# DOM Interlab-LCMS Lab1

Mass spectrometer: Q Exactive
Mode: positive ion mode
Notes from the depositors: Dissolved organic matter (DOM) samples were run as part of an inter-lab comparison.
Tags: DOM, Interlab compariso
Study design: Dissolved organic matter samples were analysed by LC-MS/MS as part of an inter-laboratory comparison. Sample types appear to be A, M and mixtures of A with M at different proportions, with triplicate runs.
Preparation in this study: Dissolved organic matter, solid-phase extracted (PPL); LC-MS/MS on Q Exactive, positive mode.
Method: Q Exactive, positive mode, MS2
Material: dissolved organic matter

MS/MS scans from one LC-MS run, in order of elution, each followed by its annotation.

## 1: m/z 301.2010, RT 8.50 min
81.0701 <35.0> C6H9+
93.0701 <15.9> C7H9+
95.0856 <44.4> C7H11+
107.0856 <23.3> C8H11+
109.1015 <27.0> C8H13+
119.0856 <18.0> C9H11+
121.1013 <37.3> C9H13+
131.0856 <23.1> C10H11+
135.0809 <15.1> C9H11O+
145.1011 <20.6> C11H13+
149.0964 <25.0> C10H13O+
177.0914 <19.5>
187.1483 <100.0> C14H19+
189.1643 <16.5> C14H21+
205.1589 <70.8> C14H21O+ loss of C2H8O4
209.1180 <15.6>
215.1435 <15.1> C15H19O+ loss of CH10O4
223.1687 <31.2> C14H23O2+ loss of C2H6O3
233.1537 <35.6> C15H21O2+ loss of CH8O3
237.1854 <30.0> C15H25O2+ loss of CH2O2 + H2O
251.1648 <28.9> C15H23O3+ loss of CH6O2
269.1778 <20.1>
ID: C16H29O5+; most likely C16H28O5 as [M+H]+. No structure assigned. (p = 0.97)

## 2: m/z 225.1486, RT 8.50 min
81.0701 <7.1> C6H9+
83.0493 <5.7> C5H7O+
95.0856 <11.7> C7H11+
105.0699 <4.9> C8H9+
107.0856 <7.2> C8H11+
109.0649 <4.5> C7H9O+
119.0857 <4.8> C9H11+
121.1013 <4.8> C9H13+
123.1168 <4.0> C9H15+
133.1013 <4.2> C10H13+ loss of C3H8O3
137.1326 <4.8> C10H17+ loss of C3H4O3
147.1169 <25.5> C11H15+ loss of C2H6O3
149.0235 <5.6>
150.0269 <8.7>
151.0286 <18.8>
151.1119 <100.0> C10H15O+ loss of C3H6O2
165.1275 <53.0> C11H17O+ loss of C2H4O2
179.0599 <6.2>
193.1224 <75.1> C12H17O2+ loss of CH4O
225.1482 <4.9> C13H21O3+ precursor
ID: Composition C13H21O3+; not identified further. (p = 1.00)

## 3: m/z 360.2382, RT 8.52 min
81.0701 <8.5> C6H9+
91.0544 <12.0> C7H7+
93.0701 <6.4> C7H9+
95.0858 <6.1> C7H11+
107.0857 <7.0> C8H11+
109.1013 <7.4> C8H13+
111.0806 <7.0> C7H11O+
121.1012 <6.5> C9H13+
139.0756 <6.4> C8H11O2+
145.1011 <6.7> C11H13+
153.0920 <6.1> C9H13O2+
233.1181 <7.6>
233.1548 <8.0> C15H21O2+
237.1856 <9.2> C15H25O2+
247.1691 <10.3> C16H23O2+
261.1477 <6.5>
265.1803 <58.1> C16H25O3+ loss of C2H9NO3
269.1386 <11.4>
275.1651 <11.6> C17H23O3+ loss of CH11NO3
293.1749 <100.0> C17H25O4+ loss of CH9NO2
311.1501 <6.7>
311.1873 <12.1>
ID: C18H34NO6+; most likely C18H30O6 as [M+NH4]+. No structure assigned. (p = 0.98)

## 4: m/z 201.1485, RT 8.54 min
81.0701 <62.6> C6H9+
123.1169 <100.0> C9H15+ loss of C2H6O3
133.1012 <11.3> C10H13+ loss of CH8O3
151.1119 <9.1> C10H15O+ loss of CH6O2
169.1224 <8.1> C10H17O2+ loss of CH4O
ID: C11H21O3+; most likely C11H20O3 as [M+H]+. No structure assigned. (p = 0.96)

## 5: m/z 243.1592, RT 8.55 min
81.0701 <18.6> C6H9+
91.0543 <6.3> C7H7+
95.0856 <9.7> C7H11+
97.0649 <5.8> C6H9O+
105.0700 <12.2> C8H9+
107.0856 <8.6> C8H11+
119.0856 <10.9> C9H11+
121.1013 <8.8> C9H13+
123.0806 <6.2> C8H11O+
123.1168 <13.6> C9H15+
133.1012 <6.8> C10H13+
147.1169 <70.5> C11H15+ loss of C2H8O4
151.1119 <35.6> C10H15O+ loss of C3H8O3
157.1013 <10.6> C12H13+ loss of CH10O4
165.1276 <52.3> C11H17O+ loss of C2H6O3
175.1118 <16.7> C12H15O+ loss of CH8O3
183.1381 <85.4> C11H19O2+ loss of C2H4O2
193.1224 <22.6> C12H17O2+ loss of CH6O2
207.1381 <9.8> C13H19O2+ loss of 2 H2O
211.1330 <29.7> C12H19O3+ loss of CH4O
225.1485 <11.7> C13H21O3+ loss of H2O
229.1437 <100.0> C12H21O4+ loss of CH2
ID: Composition C13H23O4+; not identified further. (p = 1.00)

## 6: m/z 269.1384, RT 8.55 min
107.0856 <12.6> C8H11+
121.1012 <5.2> C9H13+
135.0804 <6.3> C9H11O+
139.1117 <8.4> C9H15O+
149.0962 <12.7> C10H13O+
167.1067 <27.9> C10H15O2+
177.0910 <10.5> C11H13O2+ loss of C3H8O3
195.1016 <100.0> C11H15O3+ loss of C3H6O2
205.0860 <5.9> C12H13O3+ loss of C2H8O2
209.1172 <13.1> C12H17O3+ loss of C2H4O2
237.1122 <48.3> C13H17O4+ loss of CH4O
269.1382 <14.4> C14H21O5+ precursor
ID: Composition C14H21O5+; not identified further. (p = 1.00)

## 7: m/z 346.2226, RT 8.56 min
111.0441 <8.3> C6H7O2+
127.0753 <4.0> C7H11O2+
137.0961 <4.8> C9H13O+
181.1224 <5.5> C11H17O2+
201.1277 <4.8> C14H17O+
209.1537 <8.1> C13H21O2+
219.1381 <10.3> C14H19O2+
229.1225 <6.4> C15H17O2+
237.1487 <50.8> C14H21O3+
247.1330 <13.2> C15H19O3+ loss of C2H13NO3
265.1436 <100.0> C15H21O4+ loss of C2H11NO2
279.1597 <5.9> C16H23O4+ loss of CH9NO2
297.1700 <5.0> C16H25O5+ loss of CH7NO
ID: Composition C17H32NO6+; not identified further. (p = 1.00)

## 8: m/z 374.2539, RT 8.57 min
81.0701 <14.3> C6H9+
95.0856 <17.6> C7H11+
107.0855 <13.6> C8H11+
109.1012 <19.5> C8H13+
111.0442 <13.7> C6H7O2+
121.1012 <23.1> C9H13+
131.0859 <13.8> C10H11+
133.1011 <14.6> C10H13+
149.0965 <13.4> C10H13O+
167.1069 <14.4> C10H15O2+
205.1227 <12.6> C13H17O2+
225.1644 <14.2> C17H21+
232.0973 <16.8>
243.1745 <26.0> C17H23O+
261.1851 <100.0> C17H25O2+
289.1800 <52.3> C18H25O3+ loss of CH11NO3
293.2116 <15.1> C18H29O3+ loss of CH7NO3
307.1898 <64.8> C18H27O4+ loss of CH9NO2
314.1393 <77.8>
321.2081 <25.0>
325.1642 <17.0>
339.2199 <22.1>
ID: C19H36NO6+; most likely C19H32O6 as [M+NH4]+. No structure assigned. (p = 0.98)

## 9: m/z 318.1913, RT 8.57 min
149.0962 <7.4> C10H13O+
167.1067 <9.6> C10H15O2+
177.0910 <9.2>
195.1016 <65.5>
205.0860 <5.8> C12H13O3+
209.1172 <11.2> C12H17O3+
237.1122 <70.8> C13H17O4+ loss of C2H11NO2
269.1384 <100.0> C14H21O5+ loss of CH7NO
ID: C15H28NO6+; most likely C15H24O6 as [M+NH4]+. No structure assigned. (p = 0.99)

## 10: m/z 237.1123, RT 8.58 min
81.0701 <35.4> C6H9+
83.0493 <47.3> C5H7O+
93.0700 <34.1> C7H9+
95.0856 <52.5> C7H11+
107.0856 <60.2> C8H11+
109.1013 <27.7> C8H13+
111.0441 <100.0> C6H7O2+
119.0857 <22.2> C9H11+
121.1012 <52.0> C9H13+
135.0804 <32.3> C9H11O+
139.1117 <22.5> C9H15O+ loss of C4H2O3
149.0961 <24.2> C10H13O+ loss of C3H4O3
159.1168 <45.6> C12H15+ loss of CH2O4
163.1119 <24.7> C11H15O+ loss of C2H2O3
167.1068 <49.8> C10H15O2+ loss of C3H2O2
177.0913 <32.3> C11H13O2+ loss of C2H4O2
177.1276 <69.1>
181.1588 <43.5>
195.1016 <90.2> C11H15O3+ loss of C2H2O
205.0864 <23.5> C12H13O3+ loss of CH4O
205.1226 <68.1>
219.1382 <23.8>
ID: Composition C13H17O4+; not identified further. (p = 0.99)

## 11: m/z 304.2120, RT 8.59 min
81.0701 <7.2> C6H9+
91.0543 <17.4> C7H7+
95.0856 <4.8> C7H11+
111.0441 <15.6> C6H7O2+
121.1012 <4.9> C9H13+
163.1482 <6.4> C12H19+
173.1326 <4.9> C13H17+
181.1587 <27.9> C12H21O+
201.1275 <4.3> C14H17O+
209.1537 <12.3> C13H21O2+ loss of C2H9NO3
212.2374 <10.1>
219.1382 <5.8> C14H19O2+ loss of CH11NO3
237.1487 <40.5> C14H21O3+ loss of CH9NO2
255.1592 <100.0> C14H23O4+ loss of CH7NO
269.1750 <17.3> C15H25O4+ loss of H2O + NH3
ID: Composition C15H30NO5+; not identified further. (p = 1.00)

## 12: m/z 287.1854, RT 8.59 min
81.0700 <12.3> C6H9+
83.0493 <6.8> C5H7O+
93.0700 <7.4> C7H9+
95.0856 <12.5> C7H11+
107.0855 <6.8> C8H11+
109.1012 <6.2> C8H13+
111.0441 <30.7> C6H7O2+
121.1012 <11.5> C9H13+
131.0855 <4.9> C10H11+
135.1167 <4.5> C10H15+
149.1326 <5.2> C11H17+
159.1169 <6.7> C12H15+
163.1482 <11.5> C12H19+
173.1324 <8.8> C13H17+
181.1587 <45.1> C12H21O+
191.1433 <6.1> C13H19O+ loss of C2H8O4
201.1274 <6.9> C14H17O+ loss of CH10O4
209.1536 <19.3> C13H21O2+ loss of C2H6O3
219.1381 <9.1> C14H19O2+ loss of CH8O3
237.1486 <55.6> C14H21O3+ loss of CH6O2
237.1835 <6.5>
255.1592 <100.0> C14H23O4+ loss of CH4O
ID: C15H27O5+; most likely C15H26O5 as [M+H]+. No structure assigned. (p = 0.99).
Possible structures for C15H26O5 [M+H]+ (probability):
  COC(=O)CCC(=O)CCCCCCCCCC(=O)O (in silico), p=0.06
  4-oxopentadecanedioic acid, O=C(O)CCCCCCCCCCC(=O)CCC(=O)O, p=0.04
  not listed, p=0.90

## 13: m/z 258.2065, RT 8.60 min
81.0701 <8.6> C6H9+
83.0857 <7.1> C6H11+
93.0699 <4.7> C7H9+
95.0856 <9.4> C7H11+
97.1012 <4.9> C7H13+
107.0856 <9.2> C8H11+
121.1012 <8.3> C9H13+
163.1482 <21.7> C12H19+ loss of C2H9NO3
173.1327 <8.2> C13H17+ loss of CH11NO3
180.1747 <22.7> C12H22N+ loss of C2H6O3
181.1588 <10.0> C12H21O+ loss of C2H7NO2
187.1484 <4.0> C14H19+ loss of H9NO3
205.1586 <4.6> C14H21O+ loss of 2 H2O + NH3
208.1414 <4.9>
208.1697 <8.6> C13H22NO+ loss of CH6O2
223.1694 <20.1> C14H23O2+ loss of H2O + NH3
226.1803 <100.0> C13H24NO2+ loss of CH4O
241.1799 <7.6> C14H25O3+ loss of NH3
ID: Composition C14H28NO3+; not identified further. Likely class: Fatty Acyls. (p = 1.00)

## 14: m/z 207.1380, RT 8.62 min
79.0546 <13.4> C6H7+
81.0702 <13.1> C6H9+
91.0544 <12.2> C7H7+
95.0493 <21.4> C6H7O+
95.0857 <12.9> C7H11+
105.0701 <25.1> C8H9+
107.0853 <16.1> C8H11+
119.0856 <34.6> C9H11+ loss of C4H8O2
121.1011 <14.1> C9H13+ loss of C4H6O2
123.0805 <16.2> C8H11O+ loss of C5H8O
133.1011 <32.0> C10H13+ loss of C3H6O2
137.0602 <13.8> C8H9O2+ loss of C5H10
147.0809 <18.4> C10H11O+ loss of C3H8O
147.1170 <40.9> C11H15+ loss of C2H4O2
151.0757 <13.2> C9H11O2+ loss of C4H8
161.1326 <39.4> C12H17+ loss of CH2O2
165.1278 <9.8> C11H17O+ loss of C2H2O
175.0757 <13.0>
179.1433 <24.5> C12H19O+ loss of CO
189.1274 <16.8> C13H17O+ loss of H2O
189.1639 <16.9>
207.1382 <100.0> C13H19O2+ precursor
ID: Composition C13H19O2+; not identified further. (p = 1.00)

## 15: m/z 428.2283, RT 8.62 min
95.0856 <28.5> C7H11+
119.0854 <26.4> C9H11+
199.1115 <28.8> C14H15O+
241.1240 <30.6>
259.1327 <35.8>
269.1169 <25.7>
270.2799 <41.3>
273.1490 <43.3>
283.1334 <31.1> C18H19O3+
287.1280 <43.7>
287.1643 <26.8> C18H23O3+
291.1586 <25.8> C17H23O4+
301.1434 <58.9> C18H21O4+
315.1590 <27.3> C19H23O4+
319.1539 <64.7> C18H23O5+
329.1378 <39.9> C19H21O5+ loss of C2H13NO3
333.1696 <50.8> C19H25O5+ loss of C2H9NO3
347.1493 <43.1> C19H23O6+ loss of C2H11NO2
351.1823 <36.9>
361.1642 <65.6> C20H25O6+ loss of CH9NO2
379.1754 <100.0> C20H27O7+ loss of CH7NO
393.1897 <33.3>
ID: C21H34NO8+; most likely C21H30O8 as [M+NH4]+. No structure assigned. (p = 0.95)

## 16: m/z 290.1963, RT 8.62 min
109.1012 <9.0> C8H13+
111.0440 <22.5> C6H7O2+
111.0803 <4.3> C7H11O+
121.1011 <4.6> C9H13+
135.1167 <8.4> C10H15+
145.1011 <6.9> C11H13+
147.1167 <4.7> C11H15+
153.1273 <19.9> C10H17O+
163.1117 <36.2> C11H15O+
173.0960 <8.2> C12H13O+
181.1222 <44.6> C11H17O2+
191.1065 <58.1> C12H15O2+ loss of C2H13NO3
209.1171 <38.9> C12H17O3+ loss of C2H11NO2
227.1277 <100.0> C12H19O4+ loss of C2H9NO
241.1433 <49.8>
ID: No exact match. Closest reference: 4-Oxododecanedioic acid, O=C(O)CCCCCCCC(=O)CCC(=O)O ([M+NH4]+ 262.1649), shifted by +28.0313 (+C2H4). 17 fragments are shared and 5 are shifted. So [M+NH4]+ of C14H24O5. The scaffold is a hypothesis.

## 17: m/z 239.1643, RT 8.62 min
81.0701 <34.0> C6H9+
95.0856 <23.4> C7H11+
97.0650 <12.8> C6H9O+
105.0699 <14.3> C8H9+
109.1014 <22.9> C8H13+
119.0856 <22.0> C9H11+
121.1013 <17.3> C9H13+
123.0805 <18.2> C8H11O+
133.1011 <16.7> C10H13+
137.0961 <14.8> C9H13O+
147.1168 <16.3> C11H15+ loss of C3H8O3
151.0758 <14.9> C9H11O2+ loss of C5H12O
161.1327 <46.3> C12H17+ loss of C2H6O3
163.1118 <12.2> C11H15O+ loss of C3H8O2
165.1277 <17.5> C11H17O+ loss of C3H6O2
175.1484 <17.0> C13H19+ loss of CH2O2 + H2O
179.1073 <15.3> C11H15O2+ loss of C3H8O
179.1432 <50.2> C12H19O+ loss of C2H4O2
189.1274 <18.3> C13H17O+ loss of CH6O2
207.1382 <66.7> C13H19O2+ loss of CH4O
221.1539 <17.2> C14H21O2+ loss of H2O
239.1643 <100.0> C14H23O3+ precursor
ID: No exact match. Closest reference: Methyl jasmonate, CCC=CCC1C(=O)CCC1CC(=O)OC ([M+H]+ 225.1485), shifted by +14.0157 (+CH2). 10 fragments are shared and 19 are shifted. Formula C14H22O3, [M+H]+. Treat the relationship as a lead only.

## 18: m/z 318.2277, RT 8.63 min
81.0701 <4.8> C6H9+
95.0856 <6.5> C7H11+
113.0597 <4.8> C6H9O2+
121.1012 <9.3> C9H13+
149.0962 <5.7> C10H13O+
163.1483 <4.7> C12H19+
167.1067 <4.9> C10H15O2+
181.1588 <23.7> C12H21O+
187.1482 <12.1> C14H19+
195.1016 <18.9>
205.1588 <8.4> C14H21O+
209.1171 <4.9>
215.1434 <4.6> C15H19O+
223.1694 <14.3> C14H23O2+ loss of C2H9NO3
233.1538 <7.7> C15H21O2+ loss of CH11NO3
237.1123 <21.9>
237.1850 <8.5> C15H25O2+ loss of CH7NO3
241.1800 <5.9> C14H25O3+ loss of C2H7NO2
251.1643 <44.5> C15H23O3+ loss of CH9NO2
269.1392 <29.4>
269.1748 <100.0> C15H25O4+ loss of CH7NO
283.1909 <13.2> C16H27O4+ loss of H2O + NH3
ID: C16H32NO5+; most likely C16H28O5 as [M+NH4]+. No structure assigned. (p = 0.96)

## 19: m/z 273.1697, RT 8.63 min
81.0700 <4.7> C6H9+
83.0493 <9.4> C5H7O+
93.0700 <6.3> C7H9+
107.0856 <5.6> C8H11+
109.1013 <13.3> C8H13+
111.0441 <44.2> C6H7O2+
111.0805 <11.0> C7H11O+
115.0391 <5.7> C5H7O3+
121.1012 <9.6> C9H13+
131.0856 <5.4> C10H11+
135.1168 <17.7> C10H15+
145.1012 <13.0> C11H13+
147.1168 <7.3> C11H15+
149.0963 <5.9> C10H13O+
153.1274 <37.1> C10H17O+
163.1118 <59.5> C11H15O+
173.0961 <13.0> C12H13O+
181.1224 <66.7> C11H17O2+ loss of C3H8O3
191.1067 <77.8> C12H15O2+ loss of C2H10O3
209.1173 <41.7> C12H17O3+ loss of C2H8O2
227.1279 <100.0> C12H19O4+ loss of C2H6O
241.1436 <12.2> C13H21O4+ loss of CH4O
ID: C14H25O5+; most likely C14H24O5 as [M+H]+. No structure assigned. (p = 1.00)

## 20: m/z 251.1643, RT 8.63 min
81.0701 <5.9> C6H9+
93.0700 <8.3> C7H9+
95.0855 <8.6> C7H11+
97.0649 <8.5> C6H9O+
107.0856 <8.7> C8H11+
109.1013 <7.2> C8H13+
121.1013 <9.8> C9H13+
131.0858 <6.2> C10H11+
135.0805 <8.5> C9H11O+
145.1013 <7.4> C11H13+
149.0962 <12.5> C10H13O+
159.0807 <7.2>
163.1482 <6.8> C12H19+ loss of C3H4O3
173.1327 <7.9> C13H17+ loss of C2H6O3
177.0911 <100.0> C11H13O2+ loss of C4H10O
181.1587 <15.8> C12H21O+ loss of C3H2O2
191.1068 <25.4> C12H15O2+ loss of C3H8O
191.1431 <13.4> C13H19O+ loss of C2H4O2
219.1026 <7.1>
219.1384 <13.5> C14H19O2+ loss of CH4O
233.1538 <15.5> C15H21O2+ loss of H2O
251.1642 <24.0> C15H23O3+ precursor
ID: Composition C15H23O3+; not identified further. (p = 1.00)

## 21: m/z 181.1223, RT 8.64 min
79.0545 <15.4> C6H7+
81.0701 <15.9> C6H9+
83.0493 <30.4> C5H7O+ loss of C6H10O
83.0857 <9.7> C6H11+ loss of C5H6O2
91.0543 <8.0> C7H7+ loss of C4H10O2
93.0700 <37.9> C7H9+ loss of C4H8O2
95.0492 <9.6> C6H7O+ loss of C5H10O
95.0854 <6.1> C7H11+ loss of C4H6O2
97.0649 <9.3> C6H9O+ loss of C5H8O
107.0492 <5.7> C7H7O+ loss of C4H10O
107.0856 <20.1> C8H11+ loss of C3H6O2
111.0805 <38.8> C7H11O+ loss of C4H6O
117.0700 <5.8> C9H9+ loss of C2H8O2
119.0856 <12.6> C9H11+ loss of C2H6O2
121.0650 <6.9> C8H9O+ loss of C3H8O
121.1012 <37.6> C9H13+ loss of C2H4O2
123.0806 <13.4> C8H11O+ loss of C3H6O
135.1169 <28.6> C10H15+ loss of CH2O2
145.1012 <15.1> C11H13+ loss of 2 H2O
153.1276 <14.3> C10H17O+ loss of CO
163.1119 <35.4> C11H15O+ loss of H2O
181.1224 <100.0> C11H17O2+ precursor
ID: Composition C11H17O2+; not identified further. (p = 1.00) Co-elutes with 16, which gives this ion as a fragment: possibly formed in the source.

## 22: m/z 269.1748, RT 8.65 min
81.0701 <26.0> C6H9+
95.0856 <37.6> C7H11+
107.0857 <48.8> C8H11+
109.1013 <35.9> C8H13+
111.0441 <21.9> C6H7O2+
121.1013 <43.7> C9H13+
133.1015 <23.4> C10H13+
135.0805 <28.1> C9H11O+
149.0963 <30.6> C10H13O+
153.0910 <22.3> C9H13O2+
167.1068 <32.4> C10H15O2+
177.0911 <26.2>
181.1587 <49.7> C12H21O+ loss of C3H4O3
191.1428 <20.9> C13H19O+ loss of C2H6O3
195.1016 <100.0> C11H15O3+ loss of C4H10O
209.1174 <23.3> C12H17O3+ loss of C3H8O
209.1531 <24.4> C13H21O2+ loss of C2H4O2
219.1381 <31.8> C14H19O2+ loss of CH6O2
237.1126 <58.1>
237.1490 <43.8> C14H21O3+ loss of CH4O
251.1645 <22.0> C15H23O3+ loss of H2O
269.1776 <20.9> C15H25O4+ precursor
ID: Composition C15H25O4+; not identified further. (p = 1.00)

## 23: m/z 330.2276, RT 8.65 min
81.0701 <4.4> C6H9+
95.0856 <5.4> C7H11+
109.0649 <4.1> C7H9O+
125.0599 <5.3> C7H9O2+
133.1012 <4.2> C10H13+
137.0599 <9.6> C8H9O2+
137.0962 <10.3> C9H13O+
161.0963 <5.1> C11H13O+
163.0753 <4.4> C10H11O2+
175.1482 <6.0> C13H19+
199.1486 <5.8> C15H19+
217.1589 <13.3> C15H21O+
227.1432 <5.7> C16H19O+
235.1694 <41.0> C15H23O2+ loss of C2H9NO3
245.1539 <21.2> C16H21O2+ loss of CH11NO3
249.1853 <5.7> C16H25O2+ loss of CH7NO3
263.1644 <100.0> C16H23O3+ loss of CH9NO2
281.1404 <4.7>
281.1748 <71.9> C16H25O4+ loss of CH7NO
295.1904 <5.4> C17H27O4+ loss of H2O + NH3
313.2016 <6.2> C17H29O5+ loss of NH3
ID: Composition C17H32NO5+; not identified further. (p = 1.00)

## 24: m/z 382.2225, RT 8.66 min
173.1323 <23.7> C13H17+
185.1324 <19.1> C14H17+
187.1482 <60.7> C14H19+
215.1793 <13.5> C16H23+
225.1637 <28.9> C17H21+
227.1796 <19.8> C17H23+
241.1593 <17.0> C17H21O+
243.1745 <100.0> C17H23O+
259.1692 <19.5> C17H23O2+
261.1850 <13.9> C17H25O2+
269.1536 <12.5> C18H21O2+
271.1693 <11.2> C18H23O2+
273.1494 <11.8> C17H21O3+
275.2011 <21.9> C18H27O2+
287.1640 <39.9> C18H23O3+ loss of C2H9NO3
289.1801 <14.8> C18H25O3+ loss of C2H7NO3
305.1759 <21.9> C18H25O4+ loss of C2H7NO2
315.1593 <39.8> C19H23O4+ loss of CH9NO2
319.1913 <22.3> C19H27O4+ loss of CH5NO2
333.1696 <77.8> C19H25O5+ loss of CH7NO
347.1865 <28.6> C20H27O5+ loss of H2O + NH3
365.1973 <27.7> C20H29O6+ loss of NH3
ID: C20H32NO6+; most likely C20H28O6 as [M+NH4]+. No structure assigned. (p = 0.99)

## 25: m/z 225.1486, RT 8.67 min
81.0701 <7.4> C6H9+
95.0856 <9.3> C7H11+
105.0699 <7.1> C8H9+
107.0856 <7.3> C8H11+
109.0648 <5.4> C7H9O+
109.1012 <13.0> C8H13+
119.0857 <8.7> C9H11+
121.1013 <7.8> C9H13+
123.0805 <6.2> C8H11O+
123.1167 <6.3> C9H15+
133.1013 <15.5> C10H13+ loss of C3H8O3
137.0962 <12.5> C9H13O+ loss of C4H8O2
147.1169 <25.3> C11H15+ loss of C2H6O3
151.1119 <100.0> C10H15O+ loss of C3H6O2
161.1329 <8.9> C12H17+ loss of CH2O2 + H2O
165.0913 <37.9> C10H13O2+ loss of C3H8O
165.1275 <26.2> C11H17O+ loss of C2H4O2
175.1117 <10.1> C12H15O+ loss of CH6O2
179.1430 <7.1> C12H19O+ loss of CH2O2
193.1224 <28.9> C12H17O2+ loss of CH4O
207.1379 <10.0> C13H19O2+ loss of H2O
225.1481 <17.1> C13H21O3+ precursor
ID: Composition C13H21O3+; not identified further. (p = 1.00)
